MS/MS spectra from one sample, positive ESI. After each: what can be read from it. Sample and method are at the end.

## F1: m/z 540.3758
70.0654 69 C4H8N+
71.0688 3
72.0810 18 C4H10N+
86.0965 34 C5H12N+
115.0868 3
120.0809 7 C8H10N+
136.0760 2
169.1337 4
183.1495 4 C10H19N2O+
185.1651 29 C10H21N2O+
186.1690 3
197.1287 4 C10H17N2O2+
211.1446 3
213.1599 31 C11H21N2O2+
214.1631 4
215.1391 6 C10H19N2O3+
229.1547 100 C11H21N2O3+
230.1580 13
312.2280 4
328.2227 7 C16H30N3O4+
Interpretation: Ion C27H50N5O6+, likely [M+H]+ of C27H49N5O6; structure open. (p = 0.99). tR 2.9 min.

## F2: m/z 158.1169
55.0546 9 C4H7+ loss of C4H9NO2
56.0499 26 C3H6N+ loss of C5H10O2
57.0703 4 C4H9+ loss of C4H7NO2
59.0612 4
69.0701 35 C5H9+ loss of C3H7NO2
70.0653 8 C4H8N+ loss of C4H8O2
72.0810 6 C4H10N+ loss of C4H6O2
79.0543 4 C6H7+ loss of C2H9NO2
81.0700 12 C6H9+ loss of C2H7NO2
86.0964 44 C5H12N+ loss of C3H4O2
87.0553 8
93.0698 9 C7H9+ loss of CH7NO2
95.0855 9 C7H11+ loss of CH5NO2
97.0648 6 C6H9O+ loss of C2H7NO
97.1012 13 C7H13+ loss of CH3NO2
100.0757 5 C5H10NO+ loss of C3H6O
102.0549 20 C4H8NO2+ loss of C4H8
111.1167 5
112.0760 5 C6H10NO+ loss of C2H6O
112.1121 100 C7H14N+ loss of CH2O2
113.1153 10
113.9636 5
121.1012 11
130.1227 9 C7H16NO+ loss of CO
131.9743 14
139.1118 15
149.9848 7
158.1175 17 C8H16NO2+ (precursor)
Interpretation: Level 3: related to the [M+H]+ ion of 4S-Hydroxy-2E-nonenal, CCCCCC(O)C=CC=O, with +N -CH (+0.9952 Da). Formula C8H15NO2, [M+H]+. Treat the relationship as a lead only. tR 5.5 min.

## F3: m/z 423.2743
81.0700 24 C6H9+
93.0698 21 C7H9+
95.0856 38 C7H11+
107.0855 28 C8H11+
119.0856 23 C9H11+
121.1014 21 C9H13+
133.1013 23 C10H13+
145.1014 33 C11H13+
147.1170 29 C11H15+
157.1012 25 C12H13+
159.1167 28 C12H15+
171.1170 20 C13H15+
199.1483 20 C15H19+
211.1482 31 C16H19+
225.1639 29 C17H21+ loss of C7H18O6
305.2258 23
323.2369 33 C23H31O+ loss of CH8O5
333.2209 26 C24H29O+ loss of H10O5
335.2356 23
341.2479 36 C23H33O2+ loss of CH6O4
351.2319 100 C24H31O2+ loss of H8O4
352.2350 30
353.2473 81
369.2423 88 C24H33O3+ loss of 3 H2O
370.2529 29
371.2580 82
387.2527 44 C24H35O4+ loss of 2 H2O
389.2684 29
Interpretation: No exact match. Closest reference: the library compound, CC(CCC(=O)O)C1CCC2C3C(=O)C(O)C4CC(O)CCC4(C)C3CCC12C ([M+H]+ 407.2792), shifted by +15.9949 (+O). Ion C24H39O6+, neutral C24H38O6. The scaffold is a hypothesis. tR 3.4 min.

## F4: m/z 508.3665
95.0855 2
100.0757 100 C5H10NO+
101.0597 6 C5H9O2+
101.0801 5
118.0863 16 C5H12NO2+
120.0656 3
145.1012 2
159.1167 3
161.1325 2
213.1639 2
319.2418 2
337.2519 4
355.2630 11
356.2665 12
357.2696 6
373.2740 4
374.2769 6
375.2801 3
454.3315 3
472.3427 9 C29H46NO4+ loss of 2 H2O
473.3460 4
490.3535 3
Interpretation: Ion C29H50NO6+, likely [M+H]+ of C29H49NO6; structure open. Likely class: Steroids and steroid derivatives. (p = 0.93). tR 3.9 min.

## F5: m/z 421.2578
81.0699 15 C6H9+
93.0698 30 C7H9+
95.0854 31 C7H11+
105.0698 12 C8H9+
107.0855 17 C8H11+
109.1011 8 C8H13+
119.0856 12 C9H11+
121.1012 11 C9H13+
131.0856 9 C10H11+
133.1012 17 C10H13+
143.0856 9 C11H11+
145.1012 16 C11H13+
147.1169 11 C11H15+
157.1011 11 C12H13+
159.1167 12 C12H15+
197.1325 8 C15H17+
199.1483 9 C15H19+
321.2204 15 C23H29O+ loss of CH8O5
339.2315 31 C23H31O2+ loss of CH6O4
349.2161 11
351.2313 13
367.2267 12 C24H31O3+ loss of 3 H2O
369.2420 25
385.2365 9 C24H33O4+ loss of 2 H2O
387.2526 14
403.2478 100 C24H35O5+ loss of H2O
404.2508 28
421.2595 8 C24H37O6+ (precursor)
Interpretation: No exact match. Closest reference: Digitoxigenin, CC12CCC(O)CC1CCC1C2CCC2(C)C(C3=CC(=O)OC3)CCC12O ([M+H]+ 375.2530), shifted by +46.0055 (+CH2O2). That gives C24H36O6 ([M+H]+). The link is tentative. tR 4.1 min.

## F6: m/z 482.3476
81.0700 12 C6H9+
95.0854 16 C7H11+
107.0855 17 C8H11+
109.1012 11 C8H13+
119.0856 11 C9H11+
121.1012 13 C9H13+
126.0220 93
133.1012 13 C10H13+
135.1170 12 C10H15+
145.1012 12 C11H13+
147.1170 17 C11H15+
149.1327 11 C11H17+
159.1167 17 C12H15+
161.1322 18 C12H17+
173.1326 10 C13H17+
185.1354 9
201.1640 15 C15H21+
213.1638 13 C16H21+
215.1794 10 C16H23+
227.1793 9 C17H23+
253.1945 20 C19H25+
281.2253 10
339.2680 11 C24H35O+ loss of C3H13NO5
411.2894 100 C27H39O3+ loss of H9NO3
412.2927 35
429.2999 57 C27H41O4+ loss of 2 H2O + NH3
430.3038 17
464.2830 21
Interpretation: Ion C27H48NO6+, likely [M+NH4]+ of C27H44O6; structure open. Likely class: Steroids and steroid derivatives. (p = 0.96). tR 4.7 min.

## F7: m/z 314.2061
60.0448 2 C2H6NO+
70.0654 24 C4H8N+
71.0494 1 C4H7O+
71.0858 1
72.0810 4 C4H10N+
81.0701 1 C6H9+
83.0604 2 C4H7N2+
84.0807 1 C5H10N+
86.0964 7 C5H12N+
95.0603 9 C5H7N2+
110.0713 46 C5H8N3+
111.0747 3
112.0869 7 C5H10N3+
116.0706 3 C5H10NO2+ loss of C10H18N2O2
132.1020 2
141.1274 1 C9H17O+ loss of C6H11N3O3
156.0767 19 C6H10N3O2+ loss of C9H18O2
157.0970 15
169.1331 1
185.0922 10
215.1389 7
229.1544 15
240.1827 1
253.1904 2 C14H25N2O2+ loss of CH3NO2
268.2014 28 C14H26N3O2+ loss of CH2O2
269.2075 6
270.2167 2 C14H28N3O2+ loss of CO2
314.2064 100 C15H28N3O4+ (precursor)
Interpretation: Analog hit: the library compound | CCCCCCCCC(=O)NC(Cc1c[nH]cn1)C(=O)O | [M+H]+ | delta +18.0106 | +H2O. That gives C15H28N3O4+. Treat the relationship as a lead only. tR 1.2 min.

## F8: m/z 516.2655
70.0654 100 C4H8N+
72.0810 63 C4H10N+
74.0607 10 C3H8NO+
84.0453 11 C4H6NO+
84.0813 8 C5H10N+
86.0964 53 C5H12N+
101.0720 13 C4H9N2O+
102.0558 10 C4H8NO2+
118.0877 11
129.0672 4
129.1033 5 C6H13N2O+
136.0774 10
143.1190 4 C7H15N2O+
157.0982 5 C7H13N2O2+
159.1125 20 C7H15N2O2+
173.0934 5
175.1207 4
187.0741 14
187.1105 16 C11H13N3+•
187.1467 14
199.1108 22 C14H15O+
201.0905 5 C13H13O2+
203.1048 6
215.1406 8
227.1021 25 C10H15N2O4+
302.1340 68 C12H20N3O6+
303.1387 6
400.1854 8
Interpretation: Ion C22H38N5O9+, likely [M+H]+ of C22H37N5O9; structure open. Likely class: Polypeptides. (p = 0.94). tR 1.5 min.

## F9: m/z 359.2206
67.0550 11 C5H7+
69.0707 9 C5H9+
79.0549 8 C6H7+
81.0699 25 C6H9+
83.0861 4 C6H11+
91.0551 8 C7H7+
93.0707 13 C7H9+
95.0854 20 C7H11+
105.0708 8 C8H9+
107.0866 12 C8H11+
109.0660 4
109.1025 10
117.0709 4 C9H9+
119.0869 10
121.1013 15 C9H13+
131.0871 12
133.1029 10
135.1187 11
145.1033 9
147.1182 9
159.1183 7
161.1322 15 C12H17+ loss of C8H15NaO4
162.1386 9
191.0708 11 C11H11O3+ loss of C9H21NaO
323.2020 4
341.2086 30 C20H30NaO3+ loss of H2O
342.2169 13 C20H31NaO3+•
359.2189 100 C20H32NaO4+ (precursor)
Interpretation: The ion is C20H32NaO4+. (p = 1.00). tR 4.7 min.
Possible structures for C20H32O4 [M+Na]+ (probability): PGB1, CCCCCC(O)C=CC1=C(CCCCCCC(=O)O)C(=O)CC1: 0.20; none of these: 0.80

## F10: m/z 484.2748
70.0654 9 C4H8N+
72.0811 6 C4H10N+
86.0965 14 C5H12N+
95.0856 7 C7H11+
109.1013 5 C8H13+
110.0714 9
120.0810 5 C8H10N+
121.1014 6 C9H13+
126.0221 100 C2H8NO3S+
145.1013 5 C11H13+
147.1172 6 C11H15+
157.1011 5 C12H13+
159.1168 10 C12H15+
161.1347 7
173.1349 5 C10H21S+
185.1326 5 C14H17+
199.1485 7 C15H19+
206.1178 17 C12H16NO2+
281.2306 11 C18H33S+
299.2361 5 C21H31O+ loss of C4H11NO5S
305.2259 10 C23H29+ loss of C2H13NO6S
318.2171 12 C20H30O3+•
323.2365 24 C23H31O+ loss of C2H11NO5S
324.2399 7
341.2473 11 C23H33O2+ loss of C2H9NO4S
448.2523 7 C25H38NO4S+ loss of 2 H2O
466.2628 20 C25H40NO5S+ loss of H2O
467.2656 7
Interpretation: Ion C25H42NO6S+, likely [M+H]+ of C25H41NO6S; structure open. Likely class: Steroids and steroid derivatives. (p = 0.80). tR 2.9 min.

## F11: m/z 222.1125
56.9656 2
57.0339 3 C3H5O+ loss of C9H11NO2
58.0656 3 C3H8N+ loss of C9H8O3
81.0707 3
91.0552 2 C7H7+ benzyl/tropylium
107.0504 2
119.0506 3
120.0810 100 C8H10N+ phenylalanine immonium
121.0843 11
126.0236 3
149.0618 3
155.9749 7
156.9843 2
166.0864 38 C9H12NO2+ (*NC(Cc1ccccc1)C(=O)O)
167.0897 5
176.1071 8 C11H14NO+ loss of CH2O2
177.9566 4
178.1251 3
200.9732 5
222.1127 6 C12H16NO3+ (precursor)
Interpretation: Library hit: N(C(=O)CC)C(Cc1ccccc1)C(=O)O; C12H15NO3; [M+H]+. tR 2.8 min.

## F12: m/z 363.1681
56.0499 23 C3H6N+
70.0653 83 C4H8N+
72.0810 71 C4H10N+
74.0601 45 C3H8NO+
84.0445 32 C4H6NO+
84.0808 31 C5H10N+
85.0404 34 C3H5N2O+
86.0964 100 C5H12N+
104.0529 42
110.0714 27 C5H8N3+
116.0709 21 C5H10NO2+
120.0823 20
129.0659 93 C5H9N2O2+
129.1023 20 C6H13N2O+
130.0669 29
132.0809 80 C9H10N+
136.0760 24 C8H10NO+
159.0937 69
170.0600 30 C11H8NO+ loss of C6H15N3O4
187.0894 73
187.1104 23 C11H13N3+•
216.1134 21 C12H14N3O+ loss of C5H9NO4
244.1120 18
245.0955 31 C16H11N3+•
247.0745 19 C15H9N3O+•
260.1386 76 C14H18N3O2+ loss of C3H5NO3
288.1337 48 C15H18N3O3+ loss of C2H5NO2
309.1797 27
Interpretation: Ion C17H23N4O5+, likely [M+H]+ of C17H22N4O5; structure open. (p = 0.93). tR 1.6 min.

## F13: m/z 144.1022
53.0393 3
55.0551 8 C4H7+ loss of C3H7NO2
57.0343 6 C3H5O+ loss of C4H9NO
62.9298 12
70.0653 12 C4H8N+ loss of C3H6O2
71.0494 30 C4H7O+ loss of C3H7NO
72.0810 20 C4H10N+ loss of C3H4O2
79.0184 5 C5H3O+ loss of C2H11NO
81.0336 11 C5H5O+ loss of C2H9NO
81.0704 5 C6H9+ loss of CH5NO2
84.9597 12
85.0285 14 C4H5O2+ loss of C3H9N
85.0401 4
88.0239 6
98.0600 28 C5H8NO+ loss of C2H6O
98.0964 85 C6H12N+ loss of CH2O2
99.0440 100 C5H7O2+ loss of C2H7N
99.1007 7
100.0767 6 C5H10NO+ loss of C2H4O
100.1126 3
103.9567 8
116.1081 5 C6H14NO+ loss of CO
117.0709 5
118.0654 11
121.9662 65
122.0193 61
127.0390 24
144.1019 16 C7H14NO2+ (precursor)
Interpretation: The ion is C7H14NO2+. Likely class: Carboxylic acids and derivatives. (p = 0.94). tR 3.2 min.

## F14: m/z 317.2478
55.0547 34 C4H7+
57.0703 35 C4H9+
67.0546 58 C5H7+
69.0701 40 C5H9+
81.0699 78 C6H9+
91.0542 71 C7H7+
93.0698 56 C7H9+
95.0855 71 C7H11+
105.0698 95 C8H9+
107.0855 45 C8H11+
109.1010 39 C8H13+
117.0700 42 C9H9+
119.0856 60 C9H11+ loss of C12H22O2
121.1011 47 C9H13+ loss of C12H20O2
131.0857 87 C10H11+ loss of C11H22O2
133.1013 41 C10H13+ loss of C11H20O2
145.1013 62 C11H13+ loss of C10H20O2
147.1188 32
149.0960 42 C10H13O+ loss of C11H20O
159.1167 42 C12H15+ loss of C9H18O2
173.1324 38 C13H17+ loss of C8H16O2
183.1170 50
197.1327 34
201.1643 33 C15H21+ loss of C6H12O2
267.2102 41 C20H27+ loss of CH6O2
271.2052 32 C19H27O+ loss of C2H6O
285.2205 38 C20H29O+ loss of CH4O
317.2523 100
Interpretation: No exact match. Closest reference: FA 20:4;O ([M+H-H2O]+ 303.2319), shifted by +14.0157 (+CH2). Ion formula C21H33O2+. Likely change: one more CH2 (methylated form or homolog). tR 5.6 min.

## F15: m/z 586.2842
70.0654 100 C4H8N+
72.0810 31 C4H10N+
84.0452 10 C4H6NO+
102.0549 19 C4H8NO2+
118.0862 18 C5H12NO2+
169.0635 8
184.1083 17 C8H14N3O2+
189.1236 12 C8H17N2O3+
195.0767 59 C9H11N2O3+
199.1081 13 C9H15N2O3+
201.1239 18 C9H17N2O3+
212.1031 46 C9H14N3O3+
227.1021 17 C10H15N2O4+
264.1010 10
282.1075 17 C12H16N3O5+
284.1225 14
294.1127 10 C18H16NO3+
306.1077 17 C14H16N3O5+
307.0972 11
323.1400 10
324.1247 20 C8H18N7O7+
341.1449 16
355.1674 8
381.1403 11 C16H21N4O7+
398.1745 9 C14H28N3O10+ loss of C10H12N4
452.1776 12 C19H26N5O8+ loss of C5H14N2O2
469.2037 13
586.2821 13 C24H40N7O10+ (precursor)
Interpretation: Ion C24H40N7O10+, likely [M+H]+ of C24H39N7O10; structure open. Likely class: Polypeptides. (p = 0.98). tR 1.0 min.

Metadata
Species: Mus musculus
Instrument: Q-Exactive
Preparation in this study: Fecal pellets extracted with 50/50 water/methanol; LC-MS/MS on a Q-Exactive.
Run details: time: collection 13; material: feces; genotype: LDLR knockout; extract: 50/50 water/methanol; cage: 7; latitude and longitude as deposited: 32.84 N, 117.26 W; setting: On counter; dose: 6 weeks; medium: high-fat diet; treatment: room air control
Study: Mouse Fecal Metabolites
